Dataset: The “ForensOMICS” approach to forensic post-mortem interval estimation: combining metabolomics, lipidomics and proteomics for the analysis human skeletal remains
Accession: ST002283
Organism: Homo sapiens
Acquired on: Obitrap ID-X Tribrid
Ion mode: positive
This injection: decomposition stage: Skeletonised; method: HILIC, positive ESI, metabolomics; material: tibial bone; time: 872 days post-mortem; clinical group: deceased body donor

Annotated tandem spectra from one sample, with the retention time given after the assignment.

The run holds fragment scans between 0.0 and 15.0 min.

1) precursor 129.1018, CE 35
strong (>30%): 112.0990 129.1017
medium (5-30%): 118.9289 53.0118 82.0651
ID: The ion is C6H13N2O+. Possibly formed in the source. Observed at 9.4 min.
Peak assignments: 82.0651: C5H8N+ (CH5NO lost); 129.1017: C6H13N2O+ (precursor)

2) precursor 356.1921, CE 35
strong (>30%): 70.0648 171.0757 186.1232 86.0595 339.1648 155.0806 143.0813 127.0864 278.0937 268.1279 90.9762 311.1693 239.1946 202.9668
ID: Ion C15H26N5O5+, likely [M+H]+ of C15H25N5O5; structure open. Likely class: Carboxylic acids and derivatives. Observed at 9.7 min.
Peak assignments: 70.0648: C4H8N+; 86.0595: C4H8NO+; 127.0864: C6H11N2O+; 143.0813: C6H11N2O2+; 155.0806: C7H11N2O2+; 171.0757: C7H11N2O3+; 186.1232: C8H16N3O2+; 268.1279: C12H18N3O4+ (C3H8N2O lost); 311.1693: C14H23N4O4+ (CH3NO lost); 339.1648: C15H23N4O5+ (NH3 lost)

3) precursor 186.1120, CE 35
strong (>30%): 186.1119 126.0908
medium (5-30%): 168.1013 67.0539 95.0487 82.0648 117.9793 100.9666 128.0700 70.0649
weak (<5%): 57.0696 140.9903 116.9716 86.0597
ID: The ion is C9H16NO3+. Observed at 8.2 min.
Peak assignments: 57.0696: C4H9+; 67.0539: C5H7+; 70.0649: C4H8N+; 82.0648: C5H8N+; 86.0597: C4H8NO+; 95.0487: C6H7O+ (C3H9NO2 lost); 126.0908: C7H12NO+ (C2H4O2 lost); 128.0700: C6H10NO2+ (C3H6O lost); 168.1013: C9H14NO2+ (H2O lost); 186.1119: C9H16NO3+ (precursor)

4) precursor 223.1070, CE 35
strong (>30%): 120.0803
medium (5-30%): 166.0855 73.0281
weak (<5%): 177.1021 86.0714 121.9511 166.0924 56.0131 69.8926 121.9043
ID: Glycyl-phenylalanine, NCC(=O)NC(Cc1ccccc1)C(=O)O or a close isomer (C11H14N2O3, [M+H]+). Likely class: Carboxylic acids and derivatives. Observed at 8.9 min.
Candidates for C11H14N2O3 [M+H]+, with the chance of each: Glycyl-phenylalanine, NCC(=O)NC(Cc1ccccc1)C(=O)O (0.91); something else (0.09)
Peak assignments: 73.0281: C3H5O2+; 120.0803: C8H10N+; 166.0855: C9H12NO2+ (C2H3NO lost); 177.1021: C10H13N2O+ (CH2O2 lost)

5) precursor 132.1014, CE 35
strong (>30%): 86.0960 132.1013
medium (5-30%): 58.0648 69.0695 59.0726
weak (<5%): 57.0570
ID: Ion C6H14NO2+, likely [M+H]+ of C6H13NO2; structure open. Observed at 8.4 min.
Candidates for C6H13NO2 [M+H]+, with the chance of each: Alanine betaine, CC(C(=O)[O-])[N+](C)(C)C (0.25); Leucine, CC(C)CC(N)C(=O)O (0.06); Isoleucine, CCC(C)C(N)C(=O)O (0.06); something else (0.63)
Peak assignments: 58.0648: C3H8N+ (C3H6O2 lost); 69.0695: C5H9+ (CH5NO2 lost); 86.0960: C5H12N+ (CH2O2 lost); 132.1013: C6H14NO2+ (precursor)

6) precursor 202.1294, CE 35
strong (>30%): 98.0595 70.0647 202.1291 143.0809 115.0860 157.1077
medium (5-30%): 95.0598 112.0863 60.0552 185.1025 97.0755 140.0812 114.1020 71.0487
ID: Ion C7H16N5O2+, likely [M+H]+ of C7H15N5O2; structure open. Likely class: Carboxylic acids and derivatives. Observed at 9.2 min.
Candidates for C7H15N5O2 [M+H]+, with the chance of each: NC(N)=NCCCC(N)C(=O)NC=O (in silico) (0.08); 5-(diaminomethylideneamino)-2-formamidopentanamide, NC(=O)C(CCCN=C(N)N)NC=O (in silico) (0.07); 2-(diaminomethylideneamino)-5-formamidopentanamide, NC(=O)C(CCCNC=O)N=C(N)N (0.03); something else (0.82)
Peak assignments: 70.0647: C4H8N+; 71.0487: C4H7O+; 95.0598: C5H7N2+; 97.0755: C5H9N2+; 98.0595: C5H8NO+; 112.0863: C5H10N3+ (C2H6N2O2 lost); 114.1020: C5H12N3+ (C2H4N2O2 lost); 115.0860: C5H11N2O+ (C2H5N3O lost); 140.0812: C6H10N3O+ (CH6N2O lost); 143.0809: C6H11N2O2+ (CH5N3 lost); 157.1077: C6H13N4O+ (CH3NO lost); 185.1025: C7H13N4O2+ (NH3 lost); 202.1291: C7H16N5O2+ (precursor)

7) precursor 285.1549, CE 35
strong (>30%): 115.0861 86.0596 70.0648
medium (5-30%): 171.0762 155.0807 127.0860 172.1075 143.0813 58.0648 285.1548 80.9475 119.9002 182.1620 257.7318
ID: Ion C12H21N4O4+, likely [M+H]+ of C12H20N4O4; structure open. Likely class: Carboxylic acids and derivatives. Observed at 9.8 min.
Candidates for C12H20N4O4 [M+H]+, with the chance of each: NC(=O)C1CCCN1C(=O)CNC(=O)C1CC(O)CN1 (in silico) (0.21); something else (0.79)
Peak assignments: 58.0648: C3H8N+; 70.0648: C4H8N+; 86.0596: C4H8NO+; 115.0861: C5H11N2O+; 127.0860: C6H11N2O+; 143.0813: C6H11N2O2+; 155.0807: C7H11N2O2+; 171.0762: C7H11N2O3+; 172.1075: C7H14N3O2+; 285.1548: C12H21N4O4+ (precursor)

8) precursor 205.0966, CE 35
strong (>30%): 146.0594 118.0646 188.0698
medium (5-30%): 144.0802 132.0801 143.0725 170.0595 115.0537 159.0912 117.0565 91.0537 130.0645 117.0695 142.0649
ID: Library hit: Tryptophan; C11H12N2O2; [M+H]+; NC(Cc1c[nH]c2ccccc12)C(=O)O. Compound class: Organoheterocyclic compounds / Indoles and derivatives. Observed at 8.2 min.
Peak assignments: 91.0537: C7H7+; 115.0537: C9H7+ (C2H6N2O2 lost); 117.0695: C9H9+ (C2H4N2O2 lost); 118.0646: C8H8N+ (piece *c1c[nH]c2ccccc12); 130.0645: C9H8N+ indolylmethyl (quinolinium); 132.0801: C9H10N+ (piece *Cc1c[nH]c2ccccc12); 142.0649: C10H8N+ (CH5NO2 lost); 143.0725: C10H9N+•; 144.0802: C10H10N+ (CH3NO2 lost); 146.0594: C9H8NO+ (C2H5NO lost); 159.0912: C10H11N2+ tryptophan immonium; 170.0595: C11H8NO+ (H2O + NH3 lost); 188.0698: C11H10NO2+ (NH3 lost)

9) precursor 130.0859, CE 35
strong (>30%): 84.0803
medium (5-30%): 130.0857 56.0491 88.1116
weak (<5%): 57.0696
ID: Ion C6H12NO2+, likely [M+H]+ of C6H11NO2; structure open. Likely class: Carboxylic acids and derivatives. Observed at 9.2 min.
Candidates for C6H11NO2 [M+H]+, with the chance of each: Pipecolic acid, O=C(O)C1CCCCN1 (0.37); cycloleucine, NC1(C(=O)O)CCCC1 (0.04); N-Methyl-L-proline, CN1CCCC1C(=O)O (0.04); something else (0.55)
Peak assignments: 56.0491: C3H6N+ (C3H6O2 lost); 57.0696: C4H9+ (C2H3NO2 lost); 84.0803: C5H10N+ (CH2O2 lost); 130.0857: C6H12NO2+ (precursor)

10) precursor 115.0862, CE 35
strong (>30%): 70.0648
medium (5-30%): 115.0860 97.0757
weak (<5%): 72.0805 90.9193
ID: The ion is C5H11N2O+. Likely class: Carboxylic acids and derivatives. Observed at 8.7 min.
Candidates, with the chance of each: 3-aminopiperidin-2-one, NC1CCCNC1=O as [M+H]+ (0.34); Ornithine, NCCCC(N)C(=O)O as [M+H-H2O]+ (0.28); prolinamide, NC(=O)C1CCCN1 as [M+H]+ (0.07); something else (0.31)
Peak assignments: 70.0648: C4H8N+ (CH3NO lost); 72.0805: C4H10N+ (HNCO lost); 97.0757: C5H9N2+ (H2O lost); 115.0860: C5H11N2O+ (precursor)

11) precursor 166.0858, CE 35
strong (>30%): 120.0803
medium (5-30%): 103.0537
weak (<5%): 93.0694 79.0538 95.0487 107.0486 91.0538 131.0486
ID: [M+H]+ of Phenylalanine (C9H11NO2); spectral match. NC(Cc1ccccc1)C(=O)O Regioisomers cannot be ruled out by MS2. Class: Organic acids and derivatives / Carboxylic acids and derivatives. Observed at 8.1 min.
Peak assignments: 79.0538: C6H7+ (C3H5NO2 lost); 91.0538: C7H7+ (C2H5NO2 lost); 93.0694: C7H9+ (C2H3NO2 lost); 95.0487: C6H7O+ (C3H5NO lost); 103.0537: C8H7+ (CH5NO2 lost); 107.0486: C7H7O+ (C2H5NO lost); 120.0803: C8H10N+ (CH2O2 lost)

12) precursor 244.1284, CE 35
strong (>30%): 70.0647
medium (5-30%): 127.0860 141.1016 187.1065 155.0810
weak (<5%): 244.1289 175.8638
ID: The ion is C10H18N3O4+. Observed at 9.8 min.
Peak assignments: 70.0647: C4H8N+; 127.0860: C6H11N2O+; 141.1016: C7H13N2O+; 155.0810: C7H11N2O2+ (C3H7NO2 lost); 187.1065: C8H15N2O3+ (C2H3NO lost); 244.1289: C10H18N3O4+ (precursor)

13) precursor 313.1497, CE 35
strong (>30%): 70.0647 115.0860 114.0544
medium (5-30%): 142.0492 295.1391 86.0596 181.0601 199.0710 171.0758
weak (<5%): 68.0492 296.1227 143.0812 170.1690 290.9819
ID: The ion is C13H21N4O5+. Likely class: Carboxylic acids and derivatives. Observed at 7.7 min.
Peak assignments: 70.0647: C4H8N+; 86.0596: C4H8NO+; 114.0544: C5H8NO2+; 115.0860: C5H11N2O+; 142.0492: C6H8NO3+; 171.0758: C7H11N2O3+; 181.0601: C8H9N2O3+; 199.0710: C8H11N2O4+; 295.1391: C13H19N4O4+ (H2O lost)

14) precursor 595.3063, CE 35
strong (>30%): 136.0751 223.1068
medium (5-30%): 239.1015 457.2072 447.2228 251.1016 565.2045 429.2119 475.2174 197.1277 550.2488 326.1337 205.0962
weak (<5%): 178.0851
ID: Ion C27H43N6O9+, likely [M+NH4]+ of C27H39N5O9; structure open. Likely class: Polypeptides. Observed at 7.8 min.
Peak assignments: 136.0751: C8H10NO+; 178.0851: C10H12NO2+; 197.1277: C10H17N2O2+; 205.0962: C11H13N2O2+; 223.1068: C11H15N2O3+; 239.1015: C11H15N2O4+; 251.1016: C12H15N2O4+; 326.1337: C14H20N3O6+; 429.2119: C22H29N4O5+; 475.2174: C23H31N4O7+; 550.2488: C25H36N5O9+ (C2H7N lost)

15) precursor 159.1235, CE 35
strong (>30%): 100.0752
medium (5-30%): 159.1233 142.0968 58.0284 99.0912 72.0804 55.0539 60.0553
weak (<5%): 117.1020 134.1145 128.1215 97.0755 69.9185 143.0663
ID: Ion C6H15N4O+, likely [M+H]+ of C6H14N4O; structure open. Likely class: Carboxylic acids and derivatives. Observed at 7.5 min.
Candidates for C6H14N4O [M+H]+, with the chance of each: N-[4-(diaminomethylideneamino)butyl]formamide, N=C(N)NCCCCNC=O (in silico) (0.16); N=COCCCCNC(=N)N (in silico) (0.03); something else (0.81)
Peak assignments: 55.0539: C4H7+; 58.0284: C2H4NO+; 72.0804: C4H10N+ (C2H5N3O lost); 99.0912: C5H11N2+ (CH4N2O lost); 100.0752: C5H10NO+ (CH5N3 lost); 117.1020: C5H13N2O+ (CH2N2 lost); 142.0968: C6H12N3O+ (NH3 lost); 159.1233: C6H15N4O+ (precursor)

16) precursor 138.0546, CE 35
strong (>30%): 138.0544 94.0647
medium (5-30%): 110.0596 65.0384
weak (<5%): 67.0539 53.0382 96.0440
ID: The ion is C7H8NO2+. Likely class: Pyridines and derivatives. Observed at 8.8 min.
Peak assignments: 53.0382: C4H5+ (C3H3NO2 lost); 65.0384: C5H5+ (C2H3NO2 lost); 67.0539: C5H7+ (C2HNO2 lost); 94.0647: C6H8N+ (CO2 lost); 96.0440: C5H6NO+ (C2H2O lost); 110.0596: C6H8NO+ (CO lost); 138.0544: C7H8NO2+ (precursor)

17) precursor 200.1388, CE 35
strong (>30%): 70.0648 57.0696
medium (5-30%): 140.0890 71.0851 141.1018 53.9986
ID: Ion C9H18N3O2+, likely [M+H]+ of C9H17N3O2; structure open. Likely class: Carboxylic acids and derivatives. Observed at 7.5 min.
Candidates for C9H17N3O2 [M+H]+, with the chance of each: CNC(=O)C(C)NC(=O)C1CCCN1 (in silico) (0.20); something else (0.80)
Peak assignments: 57.0696: C4H9+; 70.0648: C4H8N+; 71.0851: C5H11+; 141.1018: C7H13N2O+ (C2H5NO lost)

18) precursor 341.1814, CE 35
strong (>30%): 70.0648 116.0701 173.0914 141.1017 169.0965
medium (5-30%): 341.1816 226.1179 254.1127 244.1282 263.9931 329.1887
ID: Ion C15H25N4O5+, likely [M+H]+ of C15H24N4O5; structure open. Likely class: Polypeptides. Observed at 9.9 min.
Candidates for C15H24N4O5 [M+H]+, with the chance of each: CC(NC(=O)C1CCCN1)C(=O)NCC(=O)N1CCCC1C(=O)O (in silico) (0.23); something else (0.77)
Peak assignments: 70.0648: C4H8N+; 116.0701: C5H10NO2+; 141.1017: C7H13N2O+; 169.0965: C8H13N2O2+; 173.0914: C7H13N2O3+; 226.1179: C10H16N3O3+; 244.1282: C10H18N3O4+ (C5H7NO lost); 254.1127: C11H16N3O4+ (C4H9NO lost); 341.1816: C15H25N4O5+ (precursor)

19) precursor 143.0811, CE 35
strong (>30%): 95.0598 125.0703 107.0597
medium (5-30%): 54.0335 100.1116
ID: Ion C6H11N2O2+, likely [M+H]+ of C6H10N2O2; structure open. Observed at 8.0 min.
Peak assignments: 54.0335: C3H4N+ (C3H7NO2 lost); 95.0598: C5H7N2+ (CH4O2 lost); 107.0597: C6H7N2+ (2 H2O lost); 125.0703: C6H9N2O+ (H2O lost)

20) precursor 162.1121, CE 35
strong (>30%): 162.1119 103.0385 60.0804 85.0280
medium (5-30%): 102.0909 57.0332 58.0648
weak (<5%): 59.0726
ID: The ion is C7H16NO3+. Likely class: Organonitrogen compounds. Observed at 8.6 min.
Peak assignments: 57.0332: C3H5O+; 58.0648: C3H8N+; 60.0804: C3H10N+; 85.0280: C4H5O2+ (C3H11NO lost); 102.0909: C5H12NO+ (C2H4O2 lost); 103.0385: C4H7O3+ (C3H9N lost); 162.1119: C7H16NO3+ (precursor)

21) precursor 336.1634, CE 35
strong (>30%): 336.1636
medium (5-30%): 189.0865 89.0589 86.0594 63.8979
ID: Ion C13H23N5NaO4+, likely [M+Na]+ of C13H23N5O4; structure open. Another ion of the same compound would help confirm this. Observed at 9.6 min.
Peak assignments: 86.0594: C4H8NO+; 89.0589: C4H9O2+; 189.0865: C7H13N2O4+; 336.1636: C13H23N5NaO4+ (precursor)

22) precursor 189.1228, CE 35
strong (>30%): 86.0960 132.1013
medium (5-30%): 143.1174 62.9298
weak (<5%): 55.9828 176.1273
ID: Ion C8H17N2O3+, likely [M+H]+ of C8H16N2O3; structure open. Likely class: Carboxylic acids and derivatives. Observed at 8.6 min.
Candidates for C8H16N2O3 [M+H]+, with the chance of each: Gly-Ile, CCC(C)C(NC(=O)CN)C(=O)O (0.15); Gly-Leu, CC(C)CC(NC(=O)CN)C(=O)O (0.12); something else (0.73)
Peak assignments: 86.0960: C5H12N+; 132.1013: C6H14NO2+ (C2H3NO lost); 143.1174: C7H15N2O+ (CH2O2 lost)

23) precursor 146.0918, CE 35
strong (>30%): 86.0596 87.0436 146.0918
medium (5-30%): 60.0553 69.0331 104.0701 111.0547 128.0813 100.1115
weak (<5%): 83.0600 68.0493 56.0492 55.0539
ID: Putatively 4-guanidinobutanoic acid (C5H11N3O2, [M+H]+): NC(N)=NCCCC(=O)O. Compound class: Organic acids and derivatives > Carboxylic acids and derivatives. Observed at 7.5 min.
Peak assignments: 56.0492: C3H6N+ (C2H6N2O2 lost); 68.0493: C4H6N+ (CH6N2O2 lost); 69.0331: C4H5O+ (CH7N3O lost); 83.0600: C4H7N2+ (CH5NO2 lost); 86.0596: C4H8NO+ (CH4N2O lost); 87.0436: C4H7O2+ (piece *CCCC(=O)O); 104.0701: C4H10NO2+ (CH2N2 lost); 111.0547: C5H7N2O+ (H2O + NH3 lost); 128.0813: C5H10N3O+ (H2O lost); 146.0918: C5H12N3O2+ (precursor)

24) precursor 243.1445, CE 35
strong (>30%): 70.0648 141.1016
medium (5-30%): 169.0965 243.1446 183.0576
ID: Ion C10H19N4O3+, likely [M+H]+ of C10H18N4O3; structure open. Likely class: Carboxylic acids and derivatives. Observed at 9.2 min.
Candidates for C10H18N4O3 [M+H]+, with the chance of each: CC(NC(=O)C1CCCN1)C(=O)NCC(N)=O (in silico) (0.23); something else (0.77)
Peak assignments: 70.0648: C4H8N+; 141.1016: C7H13N2O+; 169.0965: C8H13N2O2+ (C2H6N2O lost); 243.1446: C10H19N4O3+ (precursor)

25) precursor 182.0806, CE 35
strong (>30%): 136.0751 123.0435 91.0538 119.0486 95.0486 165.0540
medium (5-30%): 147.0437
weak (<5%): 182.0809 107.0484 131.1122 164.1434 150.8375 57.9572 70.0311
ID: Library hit: Tyrosine; C9H11NO3; [M+H]+; NC(Cc1ccc(O)cc1)C(=O)O. Belongs to Organic acids and derivatives / Carboxylic acids and derivatives. Observed at 9.2 min.
Peak assignments: 91.0538: C7H7+ (C2H5NO3 lost); 95.0486: C6H7O+ (C3H5NO2 lost); 107.0484: C7H7O+ (C2H5NO2 lost); 119.0486: C8H7O+ (CH5NO2 lost); 123.0435: C7H7O2+ (C2H5NO lost); 136.0751: C8H10NO+ (CH2O2 lost); 147.0437: C9H7O2+ (H2O + NH3 lost); 165.0540: C9H9O3+ (NH3 lost); 182.0809: C9H12NO3+ (precursor)

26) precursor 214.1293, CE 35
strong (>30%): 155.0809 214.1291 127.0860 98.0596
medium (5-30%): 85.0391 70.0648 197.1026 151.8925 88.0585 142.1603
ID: Ion C8H16N5O2+, likely [M+H]+ of C8H15N5O2; structure open. Likely class: Carboxylic acids and derivatives. Observed at 9.4 min.
Candidates for C8H15N5O2 [M+H]+, with the chance of each: 2-[3-[(2S)-3,6-dioxopiperazin-2-yl]propyl]guanidine, NC(N)=NCCCC1NC(=O)CNC1=O (0.46); something else (0.54)
Peak assignments: 70.0648: C4H8N+; 85.0391: C3H5N2O+; 98.0596: C5H8NO+; 127.0860: C6H11N2O+ (C2H5N3O lost); 155.0809: C7H11N2O2+ (CH5N3 lost); 197.1026: C8H13N4O2+ (NH3 lost); 214.1291: C8H16N5O2+ (precursor)

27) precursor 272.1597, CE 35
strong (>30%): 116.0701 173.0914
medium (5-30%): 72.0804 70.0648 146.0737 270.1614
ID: The ion is C12H22N3O4+. Observed at 9.5 min.
Peak assignments: 70.0648: C4H8N+; 72.0804: C4H10N+; 116.0701: C5H10NO2+; 173.0914: C7H13N2O3+ (C5H9NO lost)

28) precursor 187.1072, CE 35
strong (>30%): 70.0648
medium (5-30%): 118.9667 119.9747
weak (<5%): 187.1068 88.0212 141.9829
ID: Ion C8H15N2O3+, likely [M+H]+ of C8H14N2O3; structure open. Likely class: Carboxylic acids and derivatives. Observed at 9.3 min.
Candidates for C8H14N2O3 [M+H]+, with the chance of each: H-pro-ala-oh, CC(NC(=O)C1CCCN1)C(=O)O (0.38); Alanyl-proline, CC(N)C(=O)N1CCCC1C(=O)O (0.04); something else (0.58)
Peak assignments: 70.0648: C4H8N+; 187.1068: C8H15N2O3+ (precursor)

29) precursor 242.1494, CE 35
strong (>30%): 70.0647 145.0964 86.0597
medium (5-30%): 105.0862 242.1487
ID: Ion C11H20N3O3+, likely [M+H]+ of C11H19N3O3; structure open. Likely class: Carboxylic acids and derivatives. Observed at 8.8 min.
Peak assignments: 70.0647: C4H8N+; 86.0597: C4H8NO+; 145.0964: C6H13N2O2+ (C5H7NO lost); 242.1487: C11H20N3O3+ (precursor)
